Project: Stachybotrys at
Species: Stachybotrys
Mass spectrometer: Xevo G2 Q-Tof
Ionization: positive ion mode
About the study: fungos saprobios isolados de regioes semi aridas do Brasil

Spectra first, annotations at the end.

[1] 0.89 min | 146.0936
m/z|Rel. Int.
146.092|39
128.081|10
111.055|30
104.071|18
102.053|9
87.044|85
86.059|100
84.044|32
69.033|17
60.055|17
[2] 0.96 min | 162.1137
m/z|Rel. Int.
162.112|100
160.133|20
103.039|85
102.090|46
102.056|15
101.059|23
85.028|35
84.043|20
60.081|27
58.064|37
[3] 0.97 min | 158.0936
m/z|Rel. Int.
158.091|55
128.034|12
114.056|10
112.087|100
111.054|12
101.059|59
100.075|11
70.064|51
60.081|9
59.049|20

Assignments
1 (146.0936): Formula C5H11N3O2, ion [M+H]+. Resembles 4-guanidinobutanoic acid (N=C(N)NCCCC(=O)O) but not peak for peak; possibly an isomer.
Annotated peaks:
69.033: C4H5O+
86.059: C4H8NO+
87.044: C4H7O2+
104.071: C4H10NO2+
111.055: C5H7N2O+
128.081: C5H10N3O+
146.092: precursor
2 (162.1137): Composition C7H16NO3+; not identified further.
Annotated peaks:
58.064: C3H8N+
60.081: C3H10N+
85.028: C4H5O2+
101.059: C5H9O2+
102.090: C5H12NO+
103.039: C4H7O3+
3 (158.0936): Likely formula C6H11N3O2 ([M+H]+, ion C6H12N3O2+).
Annotated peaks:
59.049: C3H7O+
60.081: C3H10N+
70.064: C4H8N+
100.075: C5H10NO+
101.059: C5H9O2+
111.054: C5H7N2O+
112.087: C5H10N3+
114.056: C5H8NO2+
158.091: precursor
Chance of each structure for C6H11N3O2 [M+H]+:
2-amino-5-(iminomethylideneamino)pentanoic acid, N=C=NCCCC(N)C(=O)O 0.17
NC1=NCCCC(C(=O)O)N1 0.04
something else 0.79
